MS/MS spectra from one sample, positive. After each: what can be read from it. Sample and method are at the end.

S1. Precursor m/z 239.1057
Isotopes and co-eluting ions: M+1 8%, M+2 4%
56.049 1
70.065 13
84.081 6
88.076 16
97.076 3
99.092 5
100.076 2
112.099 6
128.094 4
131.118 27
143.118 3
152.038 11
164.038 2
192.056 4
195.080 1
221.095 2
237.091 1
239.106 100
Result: C8H18N2O4S, seen as [M+H]+. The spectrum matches 4-(2-Hydroxyethyl)-1-piperazineethanesulfonic acid, O=S(=O)([O-])CCN1CC[NH+](CCO)CC1 (MSI level 2). Stereochemistry is not determined. Belongs to Organoheterocyclic compounds > Diazinanes. tR 578 s. CE 50.
Fragment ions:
  239.106: C8H19N2O4S+ (precursor)
  221.095: C8H17N2O3S+
  195.080: C6H15N2O3S+
  164.038: C5H10NO3S+
  152.038: C4H10NO3S+
  143.118: C7H15N2O+
  131.118: C6H15N2O+
  100.076: C5H10NO+
  99.092: C5H11N2+
  97.076: C5H9N2+
  88.076: C4H10NO+
  84.081: C5H10N+
  70.065: C4H8N+

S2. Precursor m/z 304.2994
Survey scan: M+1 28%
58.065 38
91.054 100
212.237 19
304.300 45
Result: Benzododecinium, CCCCCCCCCCCC[N+](C)(C)Cc1ccccc1 or a close isomer (C21H38N, [M]+). Class: Benzene and substituted derivatives. Estimated probability 0.97. tR 578 s. CE 50.
Fragment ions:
  304.300: C21H38N+ (precursor)
  212.237: C14H30N+
  91.054: C7H7+
  58.065: C3H8N+
Chance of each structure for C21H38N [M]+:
  Benzododecinium, CCCCCCCCCCCC[N+](C)(C)Cc1ccccc1 (97%)
  none of these (3%)

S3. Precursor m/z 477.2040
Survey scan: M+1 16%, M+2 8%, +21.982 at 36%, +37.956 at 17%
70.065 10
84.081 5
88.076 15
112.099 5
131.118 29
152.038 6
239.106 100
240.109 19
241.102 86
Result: The ion is C16H37N4O8S2+. Class: Diazinanes. Estimated probability 1.00. tR 578 s. CE 50.
Fragment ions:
  241.102: C7H17N2O7+
  152.038: C4H10NO3S+
  131.118: C6H15N2O+
  88.076: C4H10NO+
  84.081: C5H10N+
  70.065: C4H8N+

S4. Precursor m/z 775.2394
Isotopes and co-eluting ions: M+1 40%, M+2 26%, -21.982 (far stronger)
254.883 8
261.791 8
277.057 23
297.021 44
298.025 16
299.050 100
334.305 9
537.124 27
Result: No annotation. tR 578 s. CE 50.

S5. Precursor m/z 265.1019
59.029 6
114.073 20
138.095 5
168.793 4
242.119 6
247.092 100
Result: Unassigned. tR 578 s. CE 50.

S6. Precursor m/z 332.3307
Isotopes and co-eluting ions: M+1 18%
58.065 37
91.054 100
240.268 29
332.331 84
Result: The ion is C23H42N+. Class: Benzene and substituted derivatives. Estimated probability 1.00. tR 579 s. CE 50.
Fragment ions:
  332.331: C23H42N+ (precursor)
  240.268: C16H34N+
  91.054: C7H7+
  58.065: C3H8N+

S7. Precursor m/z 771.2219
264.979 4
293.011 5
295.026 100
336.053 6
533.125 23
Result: Not annotated. tR 579 s. CE 50.

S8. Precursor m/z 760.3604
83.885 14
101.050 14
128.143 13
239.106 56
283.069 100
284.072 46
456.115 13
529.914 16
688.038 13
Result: Unknown. tR 579 s. CE 50.

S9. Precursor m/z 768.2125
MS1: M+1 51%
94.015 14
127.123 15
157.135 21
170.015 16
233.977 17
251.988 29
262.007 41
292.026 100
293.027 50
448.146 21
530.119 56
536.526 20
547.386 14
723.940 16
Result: No annotation. tR 579 s. CE 50.

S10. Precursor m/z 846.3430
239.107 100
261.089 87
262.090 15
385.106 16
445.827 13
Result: No confident match or formula. tR 579 s. CE 50.

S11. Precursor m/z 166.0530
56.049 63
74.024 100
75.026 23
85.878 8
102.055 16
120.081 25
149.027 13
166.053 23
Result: [M+H]+ of Methionine sulfoxide (C5H11NO3S); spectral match. C(CS(C)=O)C(N)C(=O)O. tR 581 s. CE 50.
Fragment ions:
  166.053: C5H12NO3S+ (precursor)
  149.027: C5H9O3S+
  102.055: C4H8NO2+
  74.024: C2H4NO2+
  56.049: C3H6N+

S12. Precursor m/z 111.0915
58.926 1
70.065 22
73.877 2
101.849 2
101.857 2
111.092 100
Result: The ion is C6H11N2+. Estimated probability 0.99. tR 581 s. CE 50.
Fragment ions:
  111.092: C6H11N2+ (precursor)
  70.065: C4H8N+

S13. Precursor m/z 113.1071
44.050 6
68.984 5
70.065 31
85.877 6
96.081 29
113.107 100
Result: The ion is C6H13N2+. Estimated probability 1.00. tR 581 s. CE 50.
Fragment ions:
  113.107: C6H13N2+ (precursor)
  96.081: C6H10N+
  70.065: C4H8N+
  44.050: C2H6N+
Chance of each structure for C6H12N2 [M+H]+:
  2,4,5-trimethyl-2,3-dihydro-1H-imidazole, CC1=C(C)NC(C)N1 (6%)
  5,6-dimethyl-1,2,3,6-tetrahydropyrazine, CC1=NCCNC1C (6%)
  1,2,3,6,7,8-hexahydro-1,4-diazocine, C1=NCCNCCC1 (6%)
  1-[(2R)-pyrrolidin-2-yl]ethanimine, CC(=N)C1CCCN1 (3%)
  none of these (79%)

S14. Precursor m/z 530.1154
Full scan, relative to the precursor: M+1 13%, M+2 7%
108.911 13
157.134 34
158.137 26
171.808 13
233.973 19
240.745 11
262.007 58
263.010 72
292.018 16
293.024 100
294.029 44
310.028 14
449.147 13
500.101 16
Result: Unknown. tR 582 s. CE 50.

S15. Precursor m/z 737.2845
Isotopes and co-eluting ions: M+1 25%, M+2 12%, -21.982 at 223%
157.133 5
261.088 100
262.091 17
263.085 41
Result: No annotation. tR 582 s. CE 50.

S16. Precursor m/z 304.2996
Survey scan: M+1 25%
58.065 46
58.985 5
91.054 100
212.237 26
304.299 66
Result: Benzododecinium, CCCCCCCCCCCC[N+](C)(C)Cc1ccccc1 or a close isomer (C21H38N, [M]+). Estimated probability 0.97. tR 583 s. CE 50.
Fragment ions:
  304.299: C21H38N+ (precursor)
  212.237: C14H30N+
  91.054: C7H7+
  58.065: C3H8N+
Chance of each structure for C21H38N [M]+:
  Benzododecinium, CCCCCCCCCCCC[N+](C)(C)Cc1ccccc1 (97%)
  none of these (3%)

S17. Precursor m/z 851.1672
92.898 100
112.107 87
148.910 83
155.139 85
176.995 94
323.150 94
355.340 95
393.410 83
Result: No annotation. tR 583 s. CE 50.

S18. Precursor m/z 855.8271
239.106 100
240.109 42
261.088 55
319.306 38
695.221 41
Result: No confident match or formula. tR 583 s. CE 50.

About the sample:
Acquired on: Thermo Orbitrap Exploris 240
Run type: pooled QC
Sample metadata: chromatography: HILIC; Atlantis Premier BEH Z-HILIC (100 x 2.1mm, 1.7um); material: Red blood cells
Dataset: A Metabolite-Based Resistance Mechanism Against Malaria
